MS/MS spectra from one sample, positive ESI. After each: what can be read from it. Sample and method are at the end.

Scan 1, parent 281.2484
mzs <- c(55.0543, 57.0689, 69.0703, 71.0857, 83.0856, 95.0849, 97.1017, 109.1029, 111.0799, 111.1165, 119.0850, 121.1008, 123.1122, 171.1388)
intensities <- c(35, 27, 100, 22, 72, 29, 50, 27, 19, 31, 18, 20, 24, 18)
label <- c("C4H7+", "C4H9+", "C5H9+", "C5H11+", "C6H11+", "C7H11+", "C7H13+", NA, "C7H11O+", "C8H15+", "C9H11+", "C9H13+", NA, "C10H19O2+")
Result: Ion formula C18H33O2+; adduct and structure open. Class: Fatty Acyls. RT = 15.1 min

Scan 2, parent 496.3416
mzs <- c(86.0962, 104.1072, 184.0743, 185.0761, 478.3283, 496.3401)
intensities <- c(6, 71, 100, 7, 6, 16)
label <- c("C5H12N+", "C5H14NO+", "C5H15NO4P+", NA, "C24H49NO6P+ loss of H2O", "precursor")
Result: Level 3: LPC 16:0 | C24H50NO7P | [M+H]+. Branching and the place of the chain on the backbone are not determined. RT = 14.9 min

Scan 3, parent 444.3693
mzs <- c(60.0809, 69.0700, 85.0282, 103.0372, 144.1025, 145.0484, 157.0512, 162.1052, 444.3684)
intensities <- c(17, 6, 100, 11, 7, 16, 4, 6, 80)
label <- c("C3H10N+", "C5H9+", "C4H5O2+", NA, "C7H14NO2+", "C6H9O4+", NA, NA, "precursor")
Result: acylcarnitine; CAR 18:0;O; C25H49NO5; [M+H]+. The places of the oxygens and of any double bond are not determined. RT = 15.4 min

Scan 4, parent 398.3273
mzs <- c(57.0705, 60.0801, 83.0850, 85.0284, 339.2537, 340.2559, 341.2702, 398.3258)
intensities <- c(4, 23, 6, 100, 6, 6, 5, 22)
label <- c("C4H9+", "C3H10N+", "C6H11+", "C4H5O2+", "C20H35O4+ loss of C3H9N", NA, NA, "precursor")
Result: CAR 16:1, C23H43NO4, [M+H]+; acylcarnitine by its class-specific fragments. RT = 15.3 min

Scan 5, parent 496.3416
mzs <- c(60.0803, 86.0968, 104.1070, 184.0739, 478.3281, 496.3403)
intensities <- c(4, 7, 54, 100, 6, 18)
label <- c("C3H10N+", "C5H12N+", "C5H14NO+", "C5H15NO4P+", "C24H49NO6P+ loss of H2O", "precursor")
Result: LPC 16:0, C24H50NO7P, [M+H]+; lysophosphatidylcholine by its class-specific fragments. RT = 15.4 min

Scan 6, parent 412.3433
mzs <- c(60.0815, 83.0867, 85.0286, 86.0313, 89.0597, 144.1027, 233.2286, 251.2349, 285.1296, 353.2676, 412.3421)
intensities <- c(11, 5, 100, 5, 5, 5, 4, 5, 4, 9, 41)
label <- c("C3H10N+", NA, "C4H5O2+", NA, NA, "C7H14NO2+", NA, NA, NA, "C21H37O4+ loss of C3H9N", "precursor")
Result: Lipid: CAR 17:1 (C24H45NO4, [M+H]+). RT = 15.2 min

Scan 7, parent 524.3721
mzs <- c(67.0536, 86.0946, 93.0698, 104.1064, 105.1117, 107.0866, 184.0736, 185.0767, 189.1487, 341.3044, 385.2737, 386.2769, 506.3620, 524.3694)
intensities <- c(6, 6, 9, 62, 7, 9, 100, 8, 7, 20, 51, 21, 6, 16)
label <- c("C5H7+", NA, "C7H9+", "C5H14NO+", NA, NA, "C5H15NO4P+", NA, "C10H21O3+", "C21H41O3+", NA, NA, "C26H53NO6P+ loss of H2O", "precursor")
Result: LPC 18:0, C26H54NO7P, [M+H]+; lysophosphatidylcholine by its class-specific fragments. RT = 14.9 min

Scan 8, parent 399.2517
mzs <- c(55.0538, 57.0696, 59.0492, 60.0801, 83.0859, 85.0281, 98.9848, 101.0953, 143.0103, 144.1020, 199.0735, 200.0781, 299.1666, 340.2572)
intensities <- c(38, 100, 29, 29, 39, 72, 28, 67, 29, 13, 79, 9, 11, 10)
label <- c("C4H7+", "C4H9+ (*CCCC)", "C3H7O+", NA, "C6H11+", "C4H5O2+", "H4O4P+", "C6H13O+ (*CCOCCCC)", "C2H8O5P+", NA, "C6H16O5P+", NA, NA, NA)
Result: C18H39O7P, seen as [M+H]+; assigned to Tri(butoxyethyl)phosphate, CCCCOCCOP(=O)(OCCOCCCC)OCCOCCCC. Class: Organic phosphoric acids and derivatives. RT = 15.1 min.
Structure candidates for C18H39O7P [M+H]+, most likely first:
- Tri(butoxyethyl)phosphate, CCCCOCCOP(=O)(OCCOCCCC)OCCOCCCC: 0.91
- none of these: 0.09

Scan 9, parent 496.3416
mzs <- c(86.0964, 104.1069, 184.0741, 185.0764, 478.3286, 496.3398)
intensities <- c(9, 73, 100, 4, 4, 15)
label <- c("C5H12N+", "C5H14NO+", "C5H15NO4P+", NA, "C24H49NO6P+ loss of H2O", "precursor")
Result: lysophosphatidylcholine; LPC 16:0; C24H50NO7P; [M+H]+. RT = 14.9 min

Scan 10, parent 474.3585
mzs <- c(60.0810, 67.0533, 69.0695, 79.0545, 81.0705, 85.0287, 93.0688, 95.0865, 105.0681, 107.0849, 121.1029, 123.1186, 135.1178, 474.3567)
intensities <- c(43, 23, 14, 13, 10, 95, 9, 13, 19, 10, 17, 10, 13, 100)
label <- c("C3H10N+", "C5H7+", "C5H9+", "C6H7+", "C6H9+", "C4H5O2+", "C7H9+", NA, NA, "C8H11+", NA, NA, NA, "precursor")
Result: Ion formula C29H48NO4+; adduct and structure open. RT = 15.0 min

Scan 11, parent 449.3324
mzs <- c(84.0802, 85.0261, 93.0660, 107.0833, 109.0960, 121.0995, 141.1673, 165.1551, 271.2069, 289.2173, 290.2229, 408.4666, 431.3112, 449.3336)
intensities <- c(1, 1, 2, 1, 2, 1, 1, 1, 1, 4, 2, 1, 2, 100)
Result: Unassigned. RT = 15.1 min

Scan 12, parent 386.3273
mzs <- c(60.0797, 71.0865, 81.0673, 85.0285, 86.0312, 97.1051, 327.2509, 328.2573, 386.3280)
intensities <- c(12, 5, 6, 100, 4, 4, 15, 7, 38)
label <- c("C3H10N+", NA, NA, "C4H5O2+", NA, NA, "C19H35O4+ loss of C3H9N", NA, "precursor")
Result: [M+H]+ of CAR 15:0, C22H43NO4 (rule-based lipid annotation). RT = 14.9 min

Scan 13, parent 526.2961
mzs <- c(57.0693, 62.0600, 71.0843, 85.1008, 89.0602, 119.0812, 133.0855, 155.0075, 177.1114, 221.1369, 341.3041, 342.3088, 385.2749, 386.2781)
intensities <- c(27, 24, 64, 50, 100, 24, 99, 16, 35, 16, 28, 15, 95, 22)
label <- c("C4H9+", "C2H8NO+", NA, "C6H13+", NA, NA, NA, NA, NA, NA, "C21H41O3+", NA, "C25H37O3+", NA)
Result: Level 3: LPE 22:6 | C27H44NO7P | [M+H]+. RT = 14.9 min

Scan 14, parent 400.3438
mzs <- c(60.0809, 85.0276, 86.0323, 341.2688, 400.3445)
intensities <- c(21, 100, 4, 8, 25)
label <- c("C3H10N+", "C4H5O2+", NA, "C20H37O4+ loss of C3H9N", "precursor")
Result: Ion formula C23H46NO4+; adduct and structure open. RT = 15.3 min

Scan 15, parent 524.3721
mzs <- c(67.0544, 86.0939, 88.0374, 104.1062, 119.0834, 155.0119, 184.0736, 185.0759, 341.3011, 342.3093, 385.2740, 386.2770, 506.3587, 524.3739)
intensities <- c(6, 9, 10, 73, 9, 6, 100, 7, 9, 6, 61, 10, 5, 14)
label <- c("C5H7+", NA, NA, "C5H14NO+", NA, NA, "C5H15NO4P+", NA, NA, NA, NA, NA, "C26H53NO6P+ loss of H2O", "precursor")
Result: lysophosphatidylcholine; LPC 18:0; C26H54NO7P; [M+H]+. RT = 14.9 min

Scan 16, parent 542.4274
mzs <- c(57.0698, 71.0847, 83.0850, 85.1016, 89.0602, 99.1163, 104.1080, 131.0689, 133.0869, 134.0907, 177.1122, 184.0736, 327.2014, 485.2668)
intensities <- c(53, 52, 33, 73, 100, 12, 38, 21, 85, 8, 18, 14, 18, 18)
label <- c("C4H9+", "C5H11+", "C6H11+", "C6H13+", "C4H9O2+", "C7H15+", NA, NA, NA, NA, "C8H17O4+", "C9H12O4+•", "C14H31O8+", NA)
Result: C27H60NO9+; most likely C27H56O9 as [M+NH4]+. No structure assigned. RT = 15.3 min.
Structure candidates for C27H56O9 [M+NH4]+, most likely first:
- CCCCCCCCCCOCC(C)OCCOCCOCCOCCOCCOCCOCCO: 0.30
- CCCCCCCCCCCOCCOCCOCCOCCOCCOCCOCCOCCO: 0.18
- CCCCCCCCCCCCOCOCCOCCOCCOCCOCCOCCOCCO: 0.04
- none of these: 0.48

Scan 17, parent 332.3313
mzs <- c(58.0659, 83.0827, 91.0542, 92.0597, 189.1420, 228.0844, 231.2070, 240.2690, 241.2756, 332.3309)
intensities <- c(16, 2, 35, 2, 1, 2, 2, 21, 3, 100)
label <- c("C3H8N+", NA, "C7H7+", NA, NA, NA, NA, "C16H34N+ loss of C7H8", NA, "precursor")
Result: [M]+ of C23H42N: Benzyl-dimethyl-tetradecylammonium, CCCCCCCCCCCCCC[N+](C)(C)Cc1ccccc1, or an isomer much like it. RT = 15.4 min.
Structure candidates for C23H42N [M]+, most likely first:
- Benzyl-dimethyl-tetradecylammonium, CCCCCCCCCCCCCC[N+](C)(C)Cc1ccccc1: 0.96
- none of these: 0.04

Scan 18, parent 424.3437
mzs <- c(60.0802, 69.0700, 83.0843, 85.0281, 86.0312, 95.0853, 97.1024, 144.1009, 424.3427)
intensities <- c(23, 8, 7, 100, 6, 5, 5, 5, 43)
label <- c("C3H10N+", "C5H9+", NA, "C4H5O2+", NA, "C7H11+", NA, "C7H14NO2+", "precursor")
Result: Ion formula C25H46NO4+; adduct and structure open. RT = 15.0 min

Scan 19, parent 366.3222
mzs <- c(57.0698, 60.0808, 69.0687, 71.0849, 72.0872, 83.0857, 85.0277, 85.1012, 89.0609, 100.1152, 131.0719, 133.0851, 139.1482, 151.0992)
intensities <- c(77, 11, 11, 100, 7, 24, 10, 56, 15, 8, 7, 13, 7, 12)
label <- c("C4H9+", NA, NA, "C5H11+", NA, "C6H11+", "C4H5O2+", "C6H13+", NA, NA, NA, NA, "C10H19+", NA)
Result: C19H44NO5+; most likely C19H40O5 as [M+NH4]+. No structure assigned. RT = 15.3 min.
Structure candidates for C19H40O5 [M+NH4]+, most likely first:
- 2-[2-[2-(2-undecoxyethoxy)ethoxy]ethoxy]ethanol, CCCCCCCCCCCOCCOCCOCCOCCO: 0.11
- CCCCCCCCCCOCC(C)OCCOCCOCCO (in silico): 0.06
- 2-[2-[2-[2-(3-methyldecoxy)ethoxy]ethoxy]ethoxy]ethanol, CCCCCCCC(C)CCOCCOCCOCCOCCO: 0.05
- 2-[2-[2-[2-(4-methyldecoxy)ethoxy]ethoxy]ethoxy]ethanol, CCCCCCC(C)CCCOCCOCCOCCOCCO: 0.04
- none of these: 0.74

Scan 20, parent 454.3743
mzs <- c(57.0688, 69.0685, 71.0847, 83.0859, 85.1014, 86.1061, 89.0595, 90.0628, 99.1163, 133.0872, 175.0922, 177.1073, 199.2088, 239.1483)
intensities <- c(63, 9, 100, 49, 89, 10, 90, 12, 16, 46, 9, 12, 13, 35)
label <- c("C4H9+", NA, "C5H11+", "C6H11+", "C6H13+", NA, "C4H9O2+", NA, "C7H15+", NA, NA, NA, NA, "C10H23O6+")
Result: C23H52NO7+; most likely C23H48O7 as [M+NH4]+. No structure assigned. Class: Organooxygen compounds. RT = 15.3 min.
Structure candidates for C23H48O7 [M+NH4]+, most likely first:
- CCCCCCCCCCOCC(C)OCCOCCOCCOCCOCCO (in silico): 0.17
- none of these: 0.83

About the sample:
Sample origin: Homo sapiens
MS platform: 6545 Q-TOF LC/MS
Preparation in this study: 5 million A549 cells extracted with cold methanol/water, lyophilized, redissolved in acetonitrile/water; Agilent 1290 UHPLC with Poroshell 120 SB-C18 column, Agilent 6545 Q-TOF.
Material: lung cancer cell lysate
Strain: A549
Project: Metabolomics Workbench ST001610 - GNPS Control (DMSO 0.1%; v/v) and 10 uM DRB18 treated A549 lung cancer cells in vitro for 48 hours
MassIVE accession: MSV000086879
